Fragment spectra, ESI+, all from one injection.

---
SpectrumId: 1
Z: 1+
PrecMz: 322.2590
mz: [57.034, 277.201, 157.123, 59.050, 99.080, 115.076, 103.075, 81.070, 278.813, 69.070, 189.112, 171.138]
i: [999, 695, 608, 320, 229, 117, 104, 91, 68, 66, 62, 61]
assignment: ["C3H5O+", "C14H29O5+ (C2H7N lost)", "C9H17O2+", "C3H7O+", "C6H11O+", "C6H11O2+", "C5H11O2+", "C6H9+", null, "C5H9+", null, "C10H19O2+"]
Result: Level 4: C16H36NO5+. RT 6.8 min.

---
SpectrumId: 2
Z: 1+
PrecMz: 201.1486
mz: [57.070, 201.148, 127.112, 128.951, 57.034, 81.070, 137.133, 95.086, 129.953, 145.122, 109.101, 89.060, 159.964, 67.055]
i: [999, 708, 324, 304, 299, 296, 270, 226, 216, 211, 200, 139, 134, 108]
assignment: ["C4H9+", "C11H21O3+ precursor", "C8H15O+ (C3H6O2 lost)", null, "C3H5O+", "C6H9+", "C10H17+ (CH2O2 + H2O lost)", "C7H11+", null, "C8H17O2+ (C3H4O lost)", "C8H13+ (C3H8O3 lost)", null, null, "C5H7+"]
Result: The ion is C11H21O3+. Estimated probability 1.00. RT 7.9 min.

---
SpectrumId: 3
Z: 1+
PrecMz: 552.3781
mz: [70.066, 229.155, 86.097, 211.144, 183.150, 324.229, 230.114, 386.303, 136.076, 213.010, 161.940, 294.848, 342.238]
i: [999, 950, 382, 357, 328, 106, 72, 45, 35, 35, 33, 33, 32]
assignment: ["C4H8N+", "C11H21N2O3+", "C5H12N+", "C11H19N2O2+", "C10H19N2O+", "C17H30N3O3+", "C9H16N3O4+", null, null, null, null, null, null]
Result: C28H50N5O6+; most likely C28H49N5O6 as [M+H]+. No structure assigned. Likely class: Carboxylic acids and derivatives. Estimated probability 0.99. RT 5.9 min.
Ranked candidates for C28H49N5O6 [M+H]+: CC(C)CC(N)C(=O)N1CCCC1C(=O)NC(CC(C)C)C(=O)N1CCCC1C(=O)NC(CC(C)C)C(=O)O: 22%; CCC(C)C(N)C(=O)N1CCCC1C(=O)NC(C(=O)N1CCCC1C(=O)NC(C(=O)O)C(C)CC)C(C)CC (in silico): 14%; something else: 64%

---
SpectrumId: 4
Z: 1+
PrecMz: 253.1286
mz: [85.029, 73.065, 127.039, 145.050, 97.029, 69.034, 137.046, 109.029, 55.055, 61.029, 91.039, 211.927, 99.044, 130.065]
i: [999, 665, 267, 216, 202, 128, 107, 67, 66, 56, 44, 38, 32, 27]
assignment: ["C4H5O2+", "C4H9O+", "C6H7O3+", null, "C5H5O2+", "C4H5O+", null, "C6H5O2+", "C4H7+", "C2H5O2+", "C3H7O3+", null, null, null]
Result: C10H21O7+; most likely C10H20O7 as [M+H]+. No structure assigned. Estimated probability 0.98. RT 1.1 min.

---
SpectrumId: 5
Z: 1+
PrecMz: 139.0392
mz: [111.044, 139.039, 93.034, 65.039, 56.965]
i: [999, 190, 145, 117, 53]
assignment: ["C6H7O2+ (CO lost)", "C7H7O3+ precursor", "C6H5O+ (CH2O2 lost)", "C5H5+ (C2H2O3 lost)", null]
Result: The ion is C7H7O3+. Estimated probability 1.00. RT 2.5 min.

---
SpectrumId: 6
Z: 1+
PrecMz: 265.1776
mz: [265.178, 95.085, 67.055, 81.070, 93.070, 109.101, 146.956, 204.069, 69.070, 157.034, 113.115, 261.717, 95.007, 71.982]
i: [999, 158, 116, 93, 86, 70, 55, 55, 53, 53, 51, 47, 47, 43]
assignment: ["C14H26NaO3+ precursor", "C7H11+", "C5H7+", "C6H9+", "C7H9+", "C8H13+", null, null, "C5H9+", null, null, null, null, null]
Result: The ion is C14H26NaO3+. Another ion of the same compound would help confirm this. Estimated probability 0.97. RT 10.3 min.

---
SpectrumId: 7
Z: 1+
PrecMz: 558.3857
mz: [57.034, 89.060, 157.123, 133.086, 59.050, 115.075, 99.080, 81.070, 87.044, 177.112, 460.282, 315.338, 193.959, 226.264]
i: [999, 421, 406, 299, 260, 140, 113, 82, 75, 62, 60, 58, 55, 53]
assignment: ["C3H5O+", "C4H9O2+", "C9H17O2+", "C6H13O3+", "C3H7O+", "C6H11O2+", "C6H11O+", "C6H9+", "C4H7O2+", "C8H17O4+", null, null, null, null]
Result: C26H56NO11+; most likely C26H52O11 as [M+NH4]+. No structure assigned. Likely class: Organooxygen compounds. Estimated probability 0.94. RT 7.8 min.
Ranked candidates for C26H52O11 [M+NH4]+: C=CCOCC(C)OCC(C)OCC(C)OCCOCCOCCOCCOCCOCCOCCO (in silico): 18%; something else: 82%

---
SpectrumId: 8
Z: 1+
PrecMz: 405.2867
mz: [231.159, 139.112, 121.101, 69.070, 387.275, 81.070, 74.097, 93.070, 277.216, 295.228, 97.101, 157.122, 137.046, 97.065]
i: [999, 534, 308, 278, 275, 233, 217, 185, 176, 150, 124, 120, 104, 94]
assignment: ["C12H23O4+", "C9H15O+", "C9H13+", "C5H9+", "C21H39O6+ (H2O lost)", "C6H9+", null, "C7H9+", "C18H29O2+", "C18H31O3+", "C7H13+", "C9H17O2+", null, "C6H9O+"]
Result: C21H41O7+; most likely C21H40O7 as [M+H]+. No structure assigned. Estimated probability 0.94. RT 8.9 min.

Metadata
Mass spectrometer: Q Exactive
Method: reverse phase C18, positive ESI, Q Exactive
Extract: methanol-water 1:1
Material: Burger
Project: Burger ingredients common human diet
